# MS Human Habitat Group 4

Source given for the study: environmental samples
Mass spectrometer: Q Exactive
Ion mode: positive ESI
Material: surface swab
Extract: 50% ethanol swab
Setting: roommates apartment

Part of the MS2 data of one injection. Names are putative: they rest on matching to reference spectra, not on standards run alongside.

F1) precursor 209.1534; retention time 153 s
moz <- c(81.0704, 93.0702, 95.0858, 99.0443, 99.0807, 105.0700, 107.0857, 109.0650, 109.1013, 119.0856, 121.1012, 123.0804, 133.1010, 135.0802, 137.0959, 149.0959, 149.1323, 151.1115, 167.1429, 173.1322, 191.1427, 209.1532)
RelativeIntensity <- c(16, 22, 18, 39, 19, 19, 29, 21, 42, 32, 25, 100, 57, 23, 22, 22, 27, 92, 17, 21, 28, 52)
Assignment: Ion formula C13H21O2+; adduct and structure open.
Peaks: 81.0704 C6H9+ | 93.0702 C7H9+ | 95.0858 C7H11+ | 99.0443 C5H7O2+ | 99.0807 C6H11O+ | 105.0700 C8H9+ | 107.0857 C8H11+ | 109.0650 C7H9O+ | 109.1013 C8H13+ | 119.0856 C9H11+ | 121.1012 C9H13+ | 123.0804 C8H11O+ | 135.0802 C9H11O+ | 137.0959 C9H13O+ | 149.0959 C10H13O+ | 149.1323 C11H17+ | 151.1115 C10H15O+ | 167.1429 C11H19O+ | 173.1322 C13H17+ | 191.1427 C13H19O+ | 209.1532 C13H21O2+ (precursor)

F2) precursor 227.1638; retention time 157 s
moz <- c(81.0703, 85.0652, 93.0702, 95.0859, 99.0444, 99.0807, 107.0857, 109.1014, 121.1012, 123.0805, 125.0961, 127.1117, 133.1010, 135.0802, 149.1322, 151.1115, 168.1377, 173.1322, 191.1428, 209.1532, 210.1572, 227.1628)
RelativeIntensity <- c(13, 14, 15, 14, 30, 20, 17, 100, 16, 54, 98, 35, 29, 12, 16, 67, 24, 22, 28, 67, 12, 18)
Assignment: Ion formula C13H23O3+; adduct and structure open.
Peaks: 81.0703 C6H9+ | 85.0652 C5H9O+ | 93.0702 C7H9+ | 95.0859 C7H11+ | 99.0444 C5H7O2+ | 99.0807 C6H11O+ | 107.0857 C8H11+ | 109.1014 C8H13+ | 121.1012 C9H13+ | 123.0805 C8H11O+ | 125.0961 C8H13O+ | 127.1117 C8H15O+ | 149.1322 C11H17+ | 151.1115 C10H15O+ | 173.1322 C13H17+ | 191.1428 C13H19O+ | 209.1532 C13H21O2+ | 227.1628 C13H23O3+ (precursor)

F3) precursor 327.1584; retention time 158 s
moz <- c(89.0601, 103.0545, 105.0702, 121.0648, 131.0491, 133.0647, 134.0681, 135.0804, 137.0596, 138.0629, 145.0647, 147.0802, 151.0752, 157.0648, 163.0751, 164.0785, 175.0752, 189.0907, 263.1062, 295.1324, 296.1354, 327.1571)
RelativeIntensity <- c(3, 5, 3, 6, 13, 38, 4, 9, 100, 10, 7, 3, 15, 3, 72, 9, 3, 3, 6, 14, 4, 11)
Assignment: Ion formula C20H23O4+; adduct and structure open.
Peaks: 103.0545 C8H7+ | 121.0648 C8H9O+ | 131.0491 C9H7O+ | 133.0647 C9H9O+ | 135.0804 C9H11O+ | 137.0596 C8H9O2+ | 145.0647 C10H9O+ | 151.0752 C9H11O2+ | 163.0751 C10H11O2+ | 263.1062 C18H15O2+ | 295.1324 C19H19O3+ | 327.1571 C20H23O4+ (precursor)

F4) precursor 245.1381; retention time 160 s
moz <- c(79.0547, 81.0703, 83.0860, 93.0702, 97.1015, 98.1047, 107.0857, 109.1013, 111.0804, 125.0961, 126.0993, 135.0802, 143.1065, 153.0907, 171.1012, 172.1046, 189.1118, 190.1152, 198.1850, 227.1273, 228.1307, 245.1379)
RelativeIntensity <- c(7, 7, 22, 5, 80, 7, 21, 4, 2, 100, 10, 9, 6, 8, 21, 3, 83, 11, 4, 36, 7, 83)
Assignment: Ion formula C12H21O5+; adduct and structure open.
Peaks: 79.0547 C6H7+ | 81.0703 C6H9+ | 83.0860 C6H11+ | 93.0702 C7H9+ | 97.1015 C7H13+ | 107.0857 C8H11+ | 109.1013 C8H13+ | 125.0961 C8H13O+ | 135.0802 C9H11O+ | 143.1065 C8H15O2+ | 153.0907 C9H13O2+ | 171.1012 C9H15O3+ | 189.1118 C9H17O4+ | 227.1273 C12H19O4+ | 245.1379 C12H21O5+ (precursor)

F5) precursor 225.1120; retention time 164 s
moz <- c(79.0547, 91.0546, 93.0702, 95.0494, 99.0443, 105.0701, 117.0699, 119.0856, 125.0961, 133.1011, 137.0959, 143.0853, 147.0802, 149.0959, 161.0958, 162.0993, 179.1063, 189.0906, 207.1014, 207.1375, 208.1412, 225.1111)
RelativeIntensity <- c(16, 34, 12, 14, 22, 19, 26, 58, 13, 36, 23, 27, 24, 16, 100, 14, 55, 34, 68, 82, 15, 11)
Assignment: Ion formula C12H17O4+; adduct and structure open. This ion alone may not settle the call.
Peaks: 79.0547 C6H7+ | 91.0546 C7H7+ | 93.0702 C7H9+ | 95.0494 C6H7O+ | 99.0443 C5H7O2+ | 105.0701 C8H9+ | 117.0699 C9H9+ | 119.0856 C9H11+ | 125.0961 C8H13O+ | 137.0959 C9H13O+ | 143.0853 C11H11+ | 147.0802 C10H11O+ | 149.0959 C10H13O+ | 161.0958 C11H13O+ | 179.1063 C11H15O2+ | 189.0906 C12H13O2+ | 207.1014 C12H15O3+ | 225.1111 C12H17O4+ (precursor)

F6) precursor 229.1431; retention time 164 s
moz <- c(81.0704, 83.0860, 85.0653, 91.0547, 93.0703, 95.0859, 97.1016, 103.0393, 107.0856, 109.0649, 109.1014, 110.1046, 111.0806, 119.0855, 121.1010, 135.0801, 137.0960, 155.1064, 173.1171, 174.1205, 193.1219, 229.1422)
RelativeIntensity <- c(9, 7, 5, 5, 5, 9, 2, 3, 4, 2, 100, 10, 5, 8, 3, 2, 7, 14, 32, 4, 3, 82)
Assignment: Ion C12H21O4+, likely [M+H]+ of C12H20O4; structure open.
Peaks: 81.0704 C6H9+ | 83.0860 C6H11+ | 85.0653 C5H9O+ | 91.0547 C7H7+ | 93.0703 C7H9+ | 95.0859 C7H11+ | 107.0856 C8H11+ | 109.1014 C8H13+ | 111.0806 C7H11O+ | 119.0855 C9H11+ | 137.0960 C9H13O+ | 155.1064 C9H15O2+ | 173.1171 C9H17O3+ | 229.1422 C12H21O4+ (precursor)

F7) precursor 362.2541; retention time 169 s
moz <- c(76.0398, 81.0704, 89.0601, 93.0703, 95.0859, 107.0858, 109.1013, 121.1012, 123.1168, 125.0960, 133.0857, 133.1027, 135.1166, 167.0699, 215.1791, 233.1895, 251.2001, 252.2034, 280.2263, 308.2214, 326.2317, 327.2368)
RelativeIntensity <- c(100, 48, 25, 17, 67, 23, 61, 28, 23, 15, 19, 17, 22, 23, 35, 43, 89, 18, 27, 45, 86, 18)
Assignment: Ion C18H36NO6+, likely [M+H]+ of C18H35NO6; structure open. Likely class: Carboxylic acids and derivatives.
Possible structures for C18H35NO6 [M+H]+ (probability): 0.16 O=C(O)CNC(=O)CCCCCCCC(O)C(O)CCCCCCO (in silico) | 0.84 other
Peaks: 76.0398 C2H6NO2+ | 81.0704 C6H9+ | 89.0601 C4H9O2+ | 93.0703 C7H9+ | 95.0859 C7H11+ | 107.0858 C8H11+ | 109.1013 C8H13+ | 121.1012 C9H13+ | 123.1168 C9H15+ | 125.0960 C8H13O+ | 135.1166 C10H15+ | 167.0699 C9H11O3+ | 215.1791 C16H23+ | 233.1895 C16H25O+ | 251.2001 C16H27O2+ | 280.2263 C17H30NO2+ | 308.2214 C18H30NO3+ | 326.2317 C18H32NO4+

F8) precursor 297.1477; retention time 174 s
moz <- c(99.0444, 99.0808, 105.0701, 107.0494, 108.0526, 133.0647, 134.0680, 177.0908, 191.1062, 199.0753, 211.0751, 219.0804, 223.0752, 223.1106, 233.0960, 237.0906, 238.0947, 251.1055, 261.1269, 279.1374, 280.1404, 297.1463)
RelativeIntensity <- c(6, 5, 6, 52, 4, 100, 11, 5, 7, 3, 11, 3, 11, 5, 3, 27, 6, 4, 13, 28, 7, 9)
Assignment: Ion formula C19H21O3+; adduct and structure open.
Peaks: 99.0444 C5H7O2+ | 99.0808 C6H11O+ | 105.0701 C8H9+ | 107.0494 C7H7O+ | 133.0647 C9H9O+ | 177.0908 C11H13O2+ | 191.1062 C12H15O2+ | 211.0751 C14H11O2+ | 223.0752 C15H11O2+ | 237.0906 C16H13O2+ | 261.1269 C19H17O+ | 279.1374 C19H19O2+ | 297.1463 C19H21O3+ (precursor)

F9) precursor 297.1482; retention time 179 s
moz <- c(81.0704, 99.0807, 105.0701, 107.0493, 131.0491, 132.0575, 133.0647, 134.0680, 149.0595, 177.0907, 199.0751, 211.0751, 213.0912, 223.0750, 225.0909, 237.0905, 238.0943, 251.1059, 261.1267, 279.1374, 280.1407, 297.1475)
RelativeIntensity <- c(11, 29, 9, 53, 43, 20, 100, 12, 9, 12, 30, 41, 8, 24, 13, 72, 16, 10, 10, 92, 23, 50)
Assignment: Ion formula C19H21O3+; adduct and structure open.
Peaks: 81.0704 C6H9+ | 99.0807 C6H11O+ | 105.0701 C8H9+ | 107.0493 C7H7O+ | 131.0491 C9H7O+ | 132.0575 C9H8O+• | 133.0647 C9H9O+ | 149.0595 C9H9O2+ | 177.0907 C11H13O2+ | 199.0751 C13H11O2+ | 211.0751 C14H11O2+ | 213.0912 C14H13O2+ | 223.0750 C15H11O2+ | 225.0909 C15H13O2+ | 237.0905 C16H13O2+ | 251.1059 C17H15O2+ | 261.1267 C19H17O+ | 279.1374 C19H19O2+ | 297.1475 C19H21O3+ (precursor)

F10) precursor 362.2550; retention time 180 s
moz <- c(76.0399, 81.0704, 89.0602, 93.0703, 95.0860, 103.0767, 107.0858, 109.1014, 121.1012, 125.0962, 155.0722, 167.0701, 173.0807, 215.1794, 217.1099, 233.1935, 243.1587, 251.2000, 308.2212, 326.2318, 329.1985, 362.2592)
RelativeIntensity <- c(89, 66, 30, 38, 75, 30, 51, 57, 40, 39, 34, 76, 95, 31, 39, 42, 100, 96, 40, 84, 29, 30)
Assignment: Ion C18H36NO6+, likely [M+H]+ of C18H35NO6; structure open. Likely class: Carboxylic acids and derivatives.
Possible structures for C18H35NO6 [M+H]+ (probability): 0.18 O=C(O)CNC(=O)CCCCCCCC(O)C(O)CCCCCCO (in silico) | 0.82 other
Peaks: 76.0399 C2H6NO2+ | 81.0704 C6H9+ | 89.0602 C4H9O2+ | 93.0703 C7H9+ | 95.0860 C7H11+ | 107.0858 C8H11+ | 109.1014 C8H13+ | 121.1012 C9H13+ | 125.0962 C8H13O+ | 155.0722 C11H9N+• | 167.0701 C9H11O3+ | 173.0807 C8H13O4+ | 215.1794 C16H23+ | 243.1587 C13H23O4+ | 251.2000 C16H27O2+ | 308.2212 C18H30NO3+ | 326.2318 C18H32NO4+

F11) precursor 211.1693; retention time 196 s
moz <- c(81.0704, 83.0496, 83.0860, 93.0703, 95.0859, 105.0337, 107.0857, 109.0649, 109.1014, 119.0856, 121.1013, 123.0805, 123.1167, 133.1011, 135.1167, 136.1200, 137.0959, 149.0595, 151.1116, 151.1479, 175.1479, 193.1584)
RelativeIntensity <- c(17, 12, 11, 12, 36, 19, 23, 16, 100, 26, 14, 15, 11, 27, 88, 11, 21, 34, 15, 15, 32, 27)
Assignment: Ion formula C13H23O2+; adduct and structure open.
Peaks: 81.0704 C6H9+ | 83.0496 C5H7O+ | 83.0860 C6H11+ | 93.0703 C7H9+ | 95.0859 C7H11+ | 107.0857 C8H11+ | 109.0649 C7H9O+ | 109.1014 C8H13+ | 121.1013 C9H13+ | 123.0805 C8H11O+ | 123.1167 C9H15+ | 135.1167 C10H15+ | 137.0959 C9H13O+ | 151.1116 C10H15O+ | 151.1479 C11H19+ | 175.1479 C13H19+ | 193.1584 C13H21O+

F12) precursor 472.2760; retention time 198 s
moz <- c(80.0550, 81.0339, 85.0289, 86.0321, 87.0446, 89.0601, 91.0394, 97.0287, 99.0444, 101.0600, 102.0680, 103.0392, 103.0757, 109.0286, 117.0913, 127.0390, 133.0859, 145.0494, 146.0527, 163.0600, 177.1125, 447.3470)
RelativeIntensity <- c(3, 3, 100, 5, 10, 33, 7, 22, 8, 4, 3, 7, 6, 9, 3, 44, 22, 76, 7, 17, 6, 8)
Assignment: Ion C20H42NO11+, likely [M+NH4]+ of C20H38O11; structure open. Likely class: Fatty Acyls.
Possible structures for C20H38O11 [M+NH4]+ (probability): 0.18 CCCCCCCCOC1OC(CO)C(OC2OC(CO)C(O)C(O)C2O)C(O)C1O | 0.82 other
Peaks: 85.0289 C4H5O2+ | 87.0446 C4H7O2+ | 89.0601 C4H9O2+ | 91.0394 C3H7O3+ | 97.0287 C5H5O2+ | 99.0444 C5H7O2+ | 101.0600 C5H9O2+ | 103.0392 C4H7O3+ | 103.0757 C5H11O2+ | 109.0286 C6H5O2+ | 127.0390 C6H7O3+ | 145.0494 C6H9O4+ | 163.0600 C6H11O5+ | 177.1125 C8H17O4+

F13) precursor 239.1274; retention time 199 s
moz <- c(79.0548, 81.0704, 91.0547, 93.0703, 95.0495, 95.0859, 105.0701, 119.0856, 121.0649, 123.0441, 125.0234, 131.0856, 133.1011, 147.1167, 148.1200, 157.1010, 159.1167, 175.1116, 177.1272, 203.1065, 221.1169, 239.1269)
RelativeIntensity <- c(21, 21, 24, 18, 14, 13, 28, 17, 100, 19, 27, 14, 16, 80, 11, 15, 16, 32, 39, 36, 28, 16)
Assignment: Ion C13H19O4+, likely [M+H]+ of C13H18O4; structure open.
Peaks: 79.0548 C6H7+ | 81.0704 C6H9+ | 91.0547 C7H7+ | 93.0703 C7H9+ | 95.0495 C6H7O+ | 95.0859 C7H11+ | 105.0701 C8H9+ | 119.0856 C9H11+ | 121.0649 C8H9O+ | 123.0441 C7H7O2+ | 125.0234 C6H5O3+ | 131.0856 C10H11+ | 147.1167 C11H15+ | 157.1010 C12H13+ | 159.1167 C12H15+ | 175.1116 C12H15O+ | 177.1272 C12H17O+ | 203.1065 C13H15O2+ | 221.1169 C13H17O3+ | 239.1269 C13H19O4+ (precursor)

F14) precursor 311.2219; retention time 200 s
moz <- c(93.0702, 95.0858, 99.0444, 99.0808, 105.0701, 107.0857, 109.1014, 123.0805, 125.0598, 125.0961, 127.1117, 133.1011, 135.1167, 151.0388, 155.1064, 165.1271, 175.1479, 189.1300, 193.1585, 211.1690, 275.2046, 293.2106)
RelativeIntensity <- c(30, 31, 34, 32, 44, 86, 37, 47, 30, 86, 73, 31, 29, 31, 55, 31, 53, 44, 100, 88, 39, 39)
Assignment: Ion formula C18H31O4+; adduct and structure open.
Peaks: 93.0702 C7H9+ | 95.0858 C7H11+ | 99.0444 C5H7O2+ | 99.0808 C6H11O+ | 105.0701 C8H9+ | 107.0857 C8H11+ | 109.1014 C8H13+ | 123.0805 C8H11O+ | 125.0598 C7H9O2+ | 125.0961 C8H13O+ | 127.1117 C8H15O+ | 135.1167 C10H15+ | 151.0388 C8H7O3+ | 155.1064 C9H15O2+ | 165.1271 C11H17O+ | 175.1479 C13H19+ | 193.1585 C13H21O+ | 211.1690 C13H23O2+ | 293.2106 C18H29O3+

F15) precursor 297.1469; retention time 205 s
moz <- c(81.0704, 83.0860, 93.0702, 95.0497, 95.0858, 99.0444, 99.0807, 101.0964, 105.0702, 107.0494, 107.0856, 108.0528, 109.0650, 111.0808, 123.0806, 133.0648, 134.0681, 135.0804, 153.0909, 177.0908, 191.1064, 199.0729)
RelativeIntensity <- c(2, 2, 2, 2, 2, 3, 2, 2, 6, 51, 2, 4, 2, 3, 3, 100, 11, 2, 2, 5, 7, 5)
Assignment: Ion formula C19H21O3+; adduct and structure open.
Peaks: 105.0702 C8H9+ | 107.0494 C7H7O+ | 133.0648 C9H9O+ | 177.0908 C11H13O2+ | 191.1064 C12H15O2+

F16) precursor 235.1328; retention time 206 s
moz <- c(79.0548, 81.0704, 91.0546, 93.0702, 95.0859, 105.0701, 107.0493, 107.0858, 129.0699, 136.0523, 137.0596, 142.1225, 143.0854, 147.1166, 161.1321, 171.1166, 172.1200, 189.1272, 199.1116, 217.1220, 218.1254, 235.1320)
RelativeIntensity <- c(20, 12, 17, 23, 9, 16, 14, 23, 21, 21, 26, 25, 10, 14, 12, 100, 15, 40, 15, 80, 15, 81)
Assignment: Ion formula C14H19O3+; adduct and structure open.
Peaks: 79.0548 C6H7+ | 81.0704 C6H9+ | 91.0546 C7H7+ | 93.0702 C7H9+ | 95.0859 C7H11+ | 105.0701 C8H9+ | 107.0493 C7H7O+ | 107.0858 C8H11+ | 129.0699 C10H9+ | 136.0523 C8H8O2+• | 137.0596 C8H9O2+ | 143.0854 C11H11+ | 147.1166 C11H15+ | 161.1321 C12H17+ | 171.1166 C13H15+ | 189.1272 C13H17O+ | 199.1116 C14H15O+ | 217.1220 C14H17O2+ | 235.1320 C14H19O3+ (precursor)

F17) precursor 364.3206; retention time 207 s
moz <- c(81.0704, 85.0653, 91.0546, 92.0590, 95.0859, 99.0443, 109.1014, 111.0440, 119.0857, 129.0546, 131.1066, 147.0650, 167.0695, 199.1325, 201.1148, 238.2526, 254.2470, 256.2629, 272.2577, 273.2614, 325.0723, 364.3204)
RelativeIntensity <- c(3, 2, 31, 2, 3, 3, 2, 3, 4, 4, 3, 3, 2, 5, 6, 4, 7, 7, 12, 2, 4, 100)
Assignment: Ion formula C23H42NO2+; adduct and structure open. Likely class: Benzene and substituted derivatives.
Possible structures for C23H42NO2 [M]+ (probability): 0.30 benzoxonium chloride, CCCCCCCCCCCC[N+](CCO)(CCO)Cc1ccccc1 | 0.70 other
Peaks: 81.0704 C6H9+ | 85.0653 C5H9O+ | 91.0546 C7H7+ | 95.0859 C7H11+ | 99.0443 C5H7O2+ | 109.1014 C8H13+ | 111.0440 C6H7O2+ | 119.0857 C9H11+ | 131.1066 C7H15O2+ | 238.2526 C16H32N+ | 254.2470 C16H32NO+ | 256.2629 C16H34NO+ | 272.2577 C16H34NO2+ | 364.3204 C23H42NO2+ (precursor)

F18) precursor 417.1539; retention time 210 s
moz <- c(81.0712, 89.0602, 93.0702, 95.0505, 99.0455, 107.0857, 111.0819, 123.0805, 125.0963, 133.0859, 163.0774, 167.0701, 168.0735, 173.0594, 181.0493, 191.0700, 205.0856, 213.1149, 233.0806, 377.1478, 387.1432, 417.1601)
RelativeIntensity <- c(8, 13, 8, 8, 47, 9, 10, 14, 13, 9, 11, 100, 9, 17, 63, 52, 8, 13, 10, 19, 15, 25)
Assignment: Ion formula C22H25O8+; adduct and structure open.
Peaks: 89.0602 C4H9O2+ | 93.0702 C7H9+ | 107.0857 C8H11+ | 123.0805 C8H11O+ | 125.0963 C8H13O+ | 167.0701 C9H11O3+ | 173.0594 C11H9O2+ | 181.0493 C9H9O4+ | 191.0700 C11H11O3+ | 205.0856 C12H13O3+ | 233.0806 C13H13O4+ | 387.1432 C21H23O7+

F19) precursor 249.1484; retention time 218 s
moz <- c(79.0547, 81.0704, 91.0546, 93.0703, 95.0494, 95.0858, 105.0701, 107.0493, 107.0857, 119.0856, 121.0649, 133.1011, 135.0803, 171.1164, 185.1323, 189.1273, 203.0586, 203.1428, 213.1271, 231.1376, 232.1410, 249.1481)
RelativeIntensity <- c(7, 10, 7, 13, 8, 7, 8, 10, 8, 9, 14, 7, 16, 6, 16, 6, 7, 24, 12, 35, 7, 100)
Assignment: Ion formula C15H21O3+; adduct and structure open. Likely class: Prenol lipids.
Peaks: 79.0547 C6H7+ | 81.0704 C6H9+ | 91.0546 C7H7+ | 93.0703 C7H9+ | 95.0494 C6H7O+ | 95.0858 C7H11+ | 105.0701 C8H9+ | 107.0493 C7H7O+ | 107.0857 C8H11+ | 119.0856 C9H11+ | 121.0649 C8H9O+ | 135.0803 C9H11O+ | 171.1164 C13H15+ | 185.1323 C14H17+ | 189.1273 C13H17O+ | 203.1428 C14H19O+ | 213.1271 C15H17O+ | 231.1376 C15H19O2+ | 249.1481 C15H21O3+ (precursor)

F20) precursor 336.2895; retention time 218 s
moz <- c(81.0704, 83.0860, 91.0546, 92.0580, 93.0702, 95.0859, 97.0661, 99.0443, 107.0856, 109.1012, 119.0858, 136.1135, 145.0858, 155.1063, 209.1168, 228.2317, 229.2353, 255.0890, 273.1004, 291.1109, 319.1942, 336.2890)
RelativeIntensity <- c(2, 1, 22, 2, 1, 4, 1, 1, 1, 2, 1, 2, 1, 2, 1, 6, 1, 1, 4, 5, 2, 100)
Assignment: Ion formula C21H38NO2+; adduct and structure open.
Peaks: 81.0704 C6H9+ | 83.0860 C6H11+ | 91.0546 C7H7+ | 93.0702 C7H9+ | 95.0859 C7H11+ | 99.0443 C5H7O2+ | 107.0856 C8H11+ | 109.1012 C8H13+ | 119.0858 C9H11+ | 155.1063 C9H15O2+ | 228.2317 C14H30NO+ | 336.2890 C21H38NO2+ (precursor)

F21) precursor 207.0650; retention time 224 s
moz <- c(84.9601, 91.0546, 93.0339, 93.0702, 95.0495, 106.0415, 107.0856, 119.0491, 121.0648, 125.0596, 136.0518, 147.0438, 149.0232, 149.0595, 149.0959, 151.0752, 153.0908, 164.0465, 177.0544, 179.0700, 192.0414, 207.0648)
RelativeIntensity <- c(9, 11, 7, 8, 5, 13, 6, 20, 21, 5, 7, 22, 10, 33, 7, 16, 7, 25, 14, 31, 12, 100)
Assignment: Ion formula C11H11O4+; adduct and structure open.
Peaks: 91.0546 C7H7+ | 93.0339 C6H5O+ | 93.0702 C7H9+ | 95.0495 C6H7O+ | 106.0415 C7H6O+• | 107.0856 C8H11+ | 119.0491 C8H7O+ | 121.0648 C8H9O+ | 125.0596 C7H9O2+ | 136.0518 C8H8O2+• | 147.0438 C9H7O2+ | 149.0232 C8H5O3+ | 149.0595 C9H9O2+ | 151.0752 C9H11O2+ | 164.0465 C9H8O3+• | 177.0544 C10H9O3+ | 179.0700 C10H11O3+ | 192.0414 C10H8O4+• | 207.0648 C11H11O4+ (precursor)

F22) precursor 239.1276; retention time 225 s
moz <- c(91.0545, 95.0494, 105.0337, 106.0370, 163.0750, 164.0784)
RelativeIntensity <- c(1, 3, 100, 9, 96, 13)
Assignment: Ion C13H19O4+, likely [M+H]+ of C13H18O4; structure open. Likely class: Benzene and substituted derivatives.
Peaks: 105.0337 C7H5O+ | 163.0750 C10H11O2+

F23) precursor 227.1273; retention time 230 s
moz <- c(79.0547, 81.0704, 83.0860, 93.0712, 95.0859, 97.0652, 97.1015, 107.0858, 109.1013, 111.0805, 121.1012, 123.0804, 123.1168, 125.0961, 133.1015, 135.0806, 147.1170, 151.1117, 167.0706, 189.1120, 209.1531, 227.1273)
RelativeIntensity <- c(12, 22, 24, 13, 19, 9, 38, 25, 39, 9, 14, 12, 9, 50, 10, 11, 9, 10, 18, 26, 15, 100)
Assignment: Ion formula C12H19O4+; adduct and structure open. Possibly formed in the source.
Peaks: 79.0547 C6H7+ | 81.0704 C6H9+ | 83.0860 C6H11+ | 95.0859 C7H11+ | 97.0652 C6H9O+ | 97.1015 C7H13+ | 107.0858 C8H11+ | 109.1013 C8H13+ | 111.0805 C7H11O+ | 121.1012 C9H13+ | 123.0804 C8H11O+ | 123.1168 C9H15+ | 125.0961 C8H13O+ | 135.0806 C9H11O+ | 147.1170 C11H15+ | 151.1117 C10H15O+ | 167.0706 C9H11O3+ | 189.1120 C9H17O4+ | 227.1273 C12H19O4+ (precursor)

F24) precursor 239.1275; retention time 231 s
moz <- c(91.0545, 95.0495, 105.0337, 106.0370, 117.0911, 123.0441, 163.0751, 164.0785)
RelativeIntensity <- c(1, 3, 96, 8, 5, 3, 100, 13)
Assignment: Ion C13H19O4+, likely [M+H]+ of C13H18O4; structure open. Likely class: Benzene and substituted derivatives.
Peaks: 105.0337 C7H5O+ | 117.0911 C6H13O2+ | 163.0751 C10H11O2+

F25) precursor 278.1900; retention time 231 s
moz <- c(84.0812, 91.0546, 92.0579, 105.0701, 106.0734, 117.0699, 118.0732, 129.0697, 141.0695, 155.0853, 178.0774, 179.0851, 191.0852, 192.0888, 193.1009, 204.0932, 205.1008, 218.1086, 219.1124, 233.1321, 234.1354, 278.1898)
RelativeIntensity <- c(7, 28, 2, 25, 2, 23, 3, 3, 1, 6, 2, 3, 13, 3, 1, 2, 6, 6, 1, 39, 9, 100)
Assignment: Amitriptyline, C20H23N, [M+H]+, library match (level 2). SMILES CN(C)CCC=C1c2ccccc2CCc2ccccc21. Class: Benzenoids / Dibenzocycloheptenes.
Peaks: 84.0812 C5H10N+ | 91.0546 C7H7+ benzyl/tropylium | 105.0701 C8H9+ | 117.0699 C9H9+ | 129.0697 C10H9+ | 141.0695 C11H9+ | 155.0853 C12H11+ | 179.0851 C14H11+ | 191.0852 C15H11+ | 193.1009 C15H13+ | 205.1008 C16H13+ (*C=C1c2ccccc2CCc2ccccc21) | 218.1086 C17H14+• | 233.1321 C18H17+ | 278.1898 C20H24N+ (precursor)
